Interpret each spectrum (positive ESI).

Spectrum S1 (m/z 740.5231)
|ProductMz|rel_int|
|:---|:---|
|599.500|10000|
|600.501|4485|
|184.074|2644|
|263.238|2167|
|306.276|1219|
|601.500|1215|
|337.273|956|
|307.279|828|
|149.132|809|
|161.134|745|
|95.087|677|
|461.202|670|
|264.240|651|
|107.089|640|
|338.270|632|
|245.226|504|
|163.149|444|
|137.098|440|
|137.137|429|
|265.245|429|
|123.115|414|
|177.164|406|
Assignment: Ion formula C41H75NO8P+; adduct and structure open. tR 7.1 min.
Assigned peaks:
- m/z 149.132 C11H17+
- m/z 163.149 C12H19+
- m/z 177.164 C13H21+
- m/z 184.074 C5H15NO4P+
- m/z 245.226 C18H29+
- m/z 263.238 C18H31O+
- m/z 337.273 C21H37O3+
- m/z 338.270 C20H36NO3+
- m/z 601.500 C35H70O5P+

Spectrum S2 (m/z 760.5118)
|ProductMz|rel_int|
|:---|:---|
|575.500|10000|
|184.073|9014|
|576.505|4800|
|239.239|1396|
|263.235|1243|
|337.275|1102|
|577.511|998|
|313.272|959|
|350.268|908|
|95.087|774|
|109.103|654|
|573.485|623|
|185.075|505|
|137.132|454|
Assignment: [M+H]+ of PS 34:2, C40H74NO10P (rule-based lipid annotation). Only the total of carbons and double bonds is known. tR 7.0 min.
Assigned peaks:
- m/z 137.132 C10H17+
- m/z 239.239 C16H31O+
- m/z 337.275 C21H37O3+

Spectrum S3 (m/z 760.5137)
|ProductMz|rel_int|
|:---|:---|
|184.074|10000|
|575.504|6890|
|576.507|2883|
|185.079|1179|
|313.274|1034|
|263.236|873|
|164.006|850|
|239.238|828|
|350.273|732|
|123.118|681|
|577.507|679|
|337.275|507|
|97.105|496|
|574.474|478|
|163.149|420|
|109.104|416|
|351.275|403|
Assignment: Fragments are those of a phosphatidylserine. Mass fits PS 34:2, C40H74NO10P, as [M+H]+. tR 6.9 min.
Assigned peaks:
- m/z 123.118 C9H15+
- m/z 163.149 C12H19+
- m/z 239.238 C16H31O+
- m/z 313.274 C19H37O3+
- m/z 337.275 C21H37O3+
- m/z 351.275 C18H39O6+
- m/z 575.504 C37H67O4+

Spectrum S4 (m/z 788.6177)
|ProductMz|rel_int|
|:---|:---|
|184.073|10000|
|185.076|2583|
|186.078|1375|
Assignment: phosphatidylcholine; PC 36:1; C44H86NO8P; [M+H]+. tR 7.9 min.
Assigned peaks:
- m/z 184.073 C5H15NO4P+

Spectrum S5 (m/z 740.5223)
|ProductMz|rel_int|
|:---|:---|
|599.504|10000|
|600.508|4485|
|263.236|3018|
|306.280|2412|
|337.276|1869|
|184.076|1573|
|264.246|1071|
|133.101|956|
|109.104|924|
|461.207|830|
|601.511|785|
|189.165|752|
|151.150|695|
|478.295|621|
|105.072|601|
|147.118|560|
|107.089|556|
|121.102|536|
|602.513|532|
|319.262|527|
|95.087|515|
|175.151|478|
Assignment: Ion formula C41H75NO8P+; adduct and structure open. tR 6.9 min.
Assigned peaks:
- m/z 95.087 C7H11+
- m/z 121.102 C9H13+
- m/z 133.101 C10H13+
- m/z 147.118 C11H15+
- m/z 184.076 C12H10NO+
- m/z 189.165 C14H21+
- m/z 263.236 C18H31O+
- m/z 306.280 C20H36NO+
- m/z 337.276 C21H37O3+
- m/z 478.295 C23H45NO7P+
- m/z 599.504 C39H67O4+

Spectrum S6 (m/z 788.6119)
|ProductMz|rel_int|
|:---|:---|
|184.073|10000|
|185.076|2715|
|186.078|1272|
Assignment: [M+H]+ of PC 36:1, C44H86NO8P (rule-based lipid annotation). tR 7.9 min.
Assigned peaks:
- m/z 184.073 C5H15NO4P+

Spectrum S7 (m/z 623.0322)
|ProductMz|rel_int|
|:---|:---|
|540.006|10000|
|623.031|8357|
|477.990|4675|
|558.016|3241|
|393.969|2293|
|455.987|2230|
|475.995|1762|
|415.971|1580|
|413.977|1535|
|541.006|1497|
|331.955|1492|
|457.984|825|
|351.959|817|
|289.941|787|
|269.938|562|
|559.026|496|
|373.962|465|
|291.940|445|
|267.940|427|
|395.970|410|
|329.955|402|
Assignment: No confident match or formula. tR 7.6 min.

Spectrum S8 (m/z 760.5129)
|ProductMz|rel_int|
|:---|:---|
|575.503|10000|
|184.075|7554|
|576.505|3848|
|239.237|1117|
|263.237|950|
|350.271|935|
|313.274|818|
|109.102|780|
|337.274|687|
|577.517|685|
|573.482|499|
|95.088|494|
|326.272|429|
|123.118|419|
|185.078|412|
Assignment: Lipid: PS 34:2 (C40H74NO10P, [M+H]+). tR 7.0 min.
Assigned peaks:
- m/z 109.102 C8H13+
- m/z 123.118 C9H15+
- m/z 239.237 C16H31O+
- m/z 263.237 C18H31O+
- m/z 313.274 C19H37O3+
- m/z 326.272 C19H36NO3+
- m/z 337.274 C21H37O3+
- m/z 350.271 C21H36NO3+
- m/z 575.503 C37H67O4+
- m/z 577.517 C37H69O4+

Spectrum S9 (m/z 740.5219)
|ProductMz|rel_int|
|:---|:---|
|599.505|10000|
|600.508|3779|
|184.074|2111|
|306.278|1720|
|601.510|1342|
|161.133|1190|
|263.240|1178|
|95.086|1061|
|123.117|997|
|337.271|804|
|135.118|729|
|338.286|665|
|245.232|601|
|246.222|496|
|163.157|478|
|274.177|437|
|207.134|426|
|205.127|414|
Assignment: Ion formula C41H75NO8P+; adduct and structure open. tR 6.5 min.
Assigned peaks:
- m/z 95.086 C7H11+
- m/z 123.117 C9H15+
- m/z 135.118 C10H15+
- m/z 161.133 C12H17+
- m/z 184.074 C5H15NO4P+
- m/z 246.222 C17H28N+
- m/z 338.286 C24H36N+
- m/z 599.505 C39H67O4+

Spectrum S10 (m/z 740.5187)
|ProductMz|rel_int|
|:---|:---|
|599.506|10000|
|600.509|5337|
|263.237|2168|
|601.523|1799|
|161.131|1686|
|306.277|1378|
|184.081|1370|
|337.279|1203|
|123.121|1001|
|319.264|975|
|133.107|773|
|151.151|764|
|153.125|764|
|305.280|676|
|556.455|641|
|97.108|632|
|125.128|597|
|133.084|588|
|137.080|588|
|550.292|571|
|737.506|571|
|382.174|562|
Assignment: phosphatidylethanolamine; PE 36:4; C41H74NO8P; [M+H]+. tR 6.5 min.
Assigned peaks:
- m/z 263.237 C18H31O+
- m/z 319.264 C21H35O2+
- m/z 337.279 C24H35N+•
- m/z 599.506 C39H67O4+
- m/z 601.523 C39H69O4+

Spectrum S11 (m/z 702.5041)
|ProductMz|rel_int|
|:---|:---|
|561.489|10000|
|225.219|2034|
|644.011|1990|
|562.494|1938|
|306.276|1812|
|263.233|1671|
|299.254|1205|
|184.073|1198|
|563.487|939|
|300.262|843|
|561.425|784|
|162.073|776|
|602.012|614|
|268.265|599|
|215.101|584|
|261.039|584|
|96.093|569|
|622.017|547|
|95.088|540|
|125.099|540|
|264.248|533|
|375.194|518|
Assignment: Ion formula C38H73NO8P+; adduct and structure open. tR 6.6 min.
Assigned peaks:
- m/z 184.073 C5H15NO4P+
- m/z 268.265 C17H34NO+
- m/z 375.194 C18H32O6P+
- m/z 561.489 C36H65O4+

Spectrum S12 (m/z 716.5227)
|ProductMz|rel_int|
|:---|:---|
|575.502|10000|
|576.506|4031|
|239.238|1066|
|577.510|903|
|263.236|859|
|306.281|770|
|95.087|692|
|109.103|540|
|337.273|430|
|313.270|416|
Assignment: Lipid: PE 34:2 (C39H74NO8P, [M+H]+). tR 7.3 min.
Assigned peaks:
- m/z 239.238 C16H31O+
- m/z 306.281 C20H36NO+
- m/z 337.273 C21H37O3+
- m/z 575.502 C37H67O4+

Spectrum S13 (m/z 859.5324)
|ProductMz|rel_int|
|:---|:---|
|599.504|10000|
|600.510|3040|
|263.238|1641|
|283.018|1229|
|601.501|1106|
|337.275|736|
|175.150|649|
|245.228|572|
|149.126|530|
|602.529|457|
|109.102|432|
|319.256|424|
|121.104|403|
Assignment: Likely formula C45H79O13P ([M+H]+, ion C45H80O13P+). tR 6.6 min.
Assigned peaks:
- m/z 109.102 C8H13+
- m/z 175.150 C13H19+
- m/z 245.228 C18H29+
- m/z 263.238 C18H31O+
- m/z 283.018 C15H8O4P+
- m/z 337.275 C21H37O3+
- m/z 599.504 C39H67O4+
- m/z 600.510 C39H68O4+•

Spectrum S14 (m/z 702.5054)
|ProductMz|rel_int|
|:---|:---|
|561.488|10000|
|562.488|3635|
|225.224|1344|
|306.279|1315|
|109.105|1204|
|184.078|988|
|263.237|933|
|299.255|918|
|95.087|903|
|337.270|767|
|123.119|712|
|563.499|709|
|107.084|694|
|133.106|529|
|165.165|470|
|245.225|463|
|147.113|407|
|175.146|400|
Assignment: Ion formula C38H73NO8P+; adduct and structure open. tR 7.0 min.
Assigned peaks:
- m/z 165.165 C12H21+
- m/z 184.078 C12H10NO+
- m/z 263.237 C18H31O+
- m/z 306.279 C20H36NO+
- m/z 561.488 C36H65O4+

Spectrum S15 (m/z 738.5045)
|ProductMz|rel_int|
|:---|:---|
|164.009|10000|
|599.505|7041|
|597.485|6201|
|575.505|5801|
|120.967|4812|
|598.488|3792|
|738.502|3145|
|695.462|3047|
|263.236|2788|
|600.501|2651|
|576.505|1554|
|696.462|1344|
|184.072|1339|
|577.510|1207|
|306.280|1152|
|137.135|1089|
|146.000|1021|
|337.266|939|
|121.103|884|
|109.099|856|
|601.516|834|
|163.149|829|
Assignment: Ion formula C39H74NNaO8P+; adduct and structure open. Likely class: Glycerophospholipids. tR 7.3 min.
Assigned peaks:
- m/z 146.000 C4H5NO3P+
- m/z 163.149 C12H19+
- m/z 164.009 C2H8NNaO4P+
- m/z 263.236 C16H32NaO+
- m/z 597.485 C37H66NaO4+
- m/z 598.488 C38H64NO4+
- m/z 599.505 C37H68NaO4+
- m/z 601.516 C37H70NaO4+
- m/z 695.462 C37H69NaO8P+ loss of C2H5N
- m/z 696.462 C36H68NNaO8P+ loss of C3H6
- m/z 738.502 C39H74NNaO8P+ precursor

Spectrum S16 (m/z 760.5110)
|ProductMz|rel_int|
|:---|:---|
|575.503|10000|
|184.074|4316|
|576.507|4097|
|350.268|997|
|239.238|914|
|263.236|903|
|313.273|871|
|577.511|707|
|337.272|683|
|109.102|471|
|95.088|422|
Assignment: [M+H]+ of PS 34:2, C40H74NO10P (rule-based lipid annotation). Sum composition; the individual chains are not resolved. tR 7.2 min.
Assigned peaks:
- m/z 109.102 C8H13+
- m/z 239.238 C16H31O+
- m/z 263.236 C18H31O+
- m/z 575.503 C37H67O4+

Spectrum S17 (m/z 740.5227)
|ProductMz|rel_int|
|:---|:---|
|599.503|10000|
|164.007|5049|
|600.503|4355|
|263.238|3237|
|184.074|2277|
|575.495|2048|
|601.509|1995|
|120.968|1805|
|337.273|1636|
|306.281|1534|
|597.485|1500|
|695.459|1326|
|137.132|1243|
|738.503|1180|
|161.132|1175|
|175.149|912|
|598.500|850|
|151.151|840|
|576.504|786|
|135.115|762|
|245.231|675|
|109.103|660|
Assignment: Ion formula C41H75NO8P+; adduct and structure open. tR 7.3 min.
Assigned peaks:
- m/z 109.103 C8H13+
- m/z 120.968 C2H2O4P+
- m/z 137.132 C10H17+
- m/z 161.132 C12H17+
- m/z 175.149 C13H19+
- m/z 184.074 C5H15NO4P+
- m/z 263.238 C18H31O+
- m/z 306.281 C20H36NO+
- m/z 337.273 C21H37O3+
- m/z 576.504 C36H66NO4+
- m/z 598.500 C35H69NO4P+
- m/z 599.503 C39H67O4+

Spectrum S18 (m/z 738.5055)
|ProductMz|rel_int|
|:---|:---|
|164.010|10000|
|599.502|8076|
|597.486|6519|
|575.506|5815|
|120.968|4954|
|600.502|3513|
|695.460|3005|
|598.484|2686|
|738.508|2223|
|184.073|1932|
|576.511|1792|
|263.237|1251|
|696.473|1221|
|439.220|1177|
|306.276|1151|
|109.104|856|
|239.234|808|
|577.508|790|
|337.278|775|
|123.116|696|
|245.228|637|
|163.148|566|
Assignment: Ion formula C39H74NNaO8P+; adduct and structure open. tR 7.4 min.
Assigned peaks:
- m/z 120.968 C2H2O4P+
- m/z 163.148 C12H19+
- m/z 164.010 C2H8NNaO4P+
- m/z 245.228 C18H29+
- m/z 306.276 C18H37NNaO+
- m/z 597.486 C37H66NaO4+
- m/z 599.502 C37H68NaO4+
- m/z 695.460 C37H69NaO8P+ loss of C2H5N
- m/z 738.508 C39H74NNaO8P+ precursor

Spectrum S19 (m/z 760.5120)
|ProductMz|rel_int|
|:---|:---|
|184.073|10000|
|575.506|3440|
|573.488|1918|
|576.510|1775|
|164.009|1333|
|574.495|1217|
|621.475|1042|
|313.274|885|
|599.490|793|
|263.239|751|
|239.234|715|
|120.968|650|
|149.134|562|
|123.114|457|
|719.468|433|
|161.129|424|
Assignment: [M+H]+ of PS 34:2, C40H74NO10P (rule-based lipid annotation). tR 6.7 min.
Assigned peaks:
- m/z 149.134 C11H17+
- m/z 263.239 C18H31O+
- m/z 313.274 C19H37O3+
- m/z 573.488 C37H65O4+
- m/z 574.495 C33H69NO4P+
- m/z 575.506 C37H67O4+
- m/z 576.510 C33H71NO4P+
- m/z 599.490 C35H67O7+
- m/z 621.475 C37H65O7+

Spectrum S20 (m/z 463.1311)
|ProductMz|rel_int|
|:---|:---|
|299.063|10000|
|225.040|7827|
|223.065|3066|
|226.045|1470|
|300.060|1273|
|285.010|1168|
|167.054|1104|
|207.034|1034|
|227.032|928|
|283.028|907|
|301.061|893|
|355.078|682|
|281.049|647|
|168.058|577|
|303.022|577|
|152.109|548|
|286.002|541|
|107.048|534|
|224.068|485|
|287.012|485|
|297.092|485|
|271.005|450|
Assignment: Ion formula C23H22F3N2O3S+; adduct and structure open. tR 7.2 min.
Assigned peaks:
- m/z 167.054 C6H12FO2S+
- m/z 287.012 C11H6F3N2O2S+
- m/z 355.078 C21H14F3S+

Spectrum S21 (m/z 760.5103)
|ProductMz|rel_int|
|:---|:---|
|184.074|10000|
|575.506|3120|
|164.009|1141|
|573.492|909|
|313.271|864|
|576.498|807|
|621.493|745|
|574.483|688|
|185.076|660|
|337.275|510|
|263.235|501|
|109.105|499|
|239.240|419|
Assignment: PS 34:2, C40H74NO10P, [M+H]+; phosphatidylserine by its class-specific fragments. tR 6.8 min.
Assigned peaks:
- m/z 337.275 C21H37O3+
- m/z 573.492 C37H65O4+
- m/z 574.483 C36H64NO4+
- m/z 575.506 C37H67O4+

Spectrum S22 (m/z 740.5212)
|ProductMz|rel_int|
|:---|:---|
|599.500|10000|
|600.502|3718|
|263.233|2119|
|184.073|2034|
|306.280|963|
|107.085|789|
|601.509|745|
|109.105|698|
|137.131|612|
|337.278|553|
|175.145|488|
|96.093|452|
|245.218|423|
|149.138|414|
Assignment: Ion formula C41H75NO8P+; adduct and structure open. Likely class: Glycerophospholipids. tR 7.1 min.
Assigned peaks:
- m/z 107.085 C8H11+
- m/z 184.073 C5H15NO4P+
- m/z 306.280 C20H36NO+

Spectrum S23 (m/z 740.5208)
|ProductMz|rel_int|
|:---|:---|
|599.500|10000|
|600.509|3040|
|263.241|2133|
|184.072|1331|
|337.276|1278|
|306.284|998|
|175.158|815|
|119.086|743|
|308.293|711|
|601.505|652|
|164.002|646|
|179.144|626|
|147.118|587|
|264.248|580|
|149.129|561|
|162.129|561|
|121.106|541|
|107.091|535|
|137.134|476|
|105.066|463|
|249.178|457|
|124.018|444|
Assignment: Ion formula C41H75NO8P+; adduct and structure open. tR 6.5 min.
Assigned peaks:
- m/z 119.086 C9H11+
- m/z 147.118 C11H15+
- m/z 162.129 C11H16N+
- m/z 179.144 C12H19O+
- m/z 337.276 C21H37O3+

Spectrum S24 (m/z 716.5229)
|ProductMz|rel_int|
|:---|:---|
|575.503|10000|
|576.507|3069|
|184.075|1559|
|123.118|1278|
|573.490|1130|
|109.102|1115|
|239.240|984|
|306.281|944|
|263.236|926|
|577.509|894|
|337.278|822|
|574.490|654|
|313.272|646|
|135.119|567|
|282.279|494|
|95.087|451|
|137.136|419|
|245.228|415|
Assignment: Ion formula C39H75NO8P+; adduct and structure open. Likely class: Glycerophospholipids. tR 7.3 min.
Assigned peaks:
- m/z 109.102 C8H13+
- m/z 123.118 C9H15+
- m/z 184.075 C5H15NO4P+
- m/z 245.228 C18H29+
- m/z 263.236 C18H31O+
- m/z 282.279 C18H36NO+
- m/z 306.281 C20H36NO+
- m/z 573.490 C37H65O4+
- m/z 575.503 C37H67O4+

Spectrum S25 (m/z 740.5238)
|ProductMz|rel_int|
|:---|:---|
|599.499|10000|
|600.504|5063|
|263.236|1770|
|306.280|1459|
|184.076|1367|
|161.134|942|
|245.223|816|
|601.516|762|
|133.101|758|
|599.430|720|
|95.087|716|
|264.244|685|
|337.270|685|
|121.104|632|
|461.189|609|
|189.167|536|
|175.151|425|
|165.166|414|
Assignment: Ion formula C41H75NO8P+; adduct and structure open. tR 7.0 min.
Assigned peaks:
- m/z 95.087 C7H11+
- m/z 133.101 C10H13+
- m/z 161.134 C12H17+
- m/z 184.076 C12H10NO+
- m/z 263.236 C18H31O+
- m/z 306.280 C20H36NO+

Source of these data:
Acquired on: maXis
Run type: blank
Method: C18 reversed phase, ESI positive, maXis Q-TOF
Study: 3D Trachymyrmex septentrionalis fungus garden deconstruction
Keywords: Trachymyrmex septentrionalis, Fungus garden
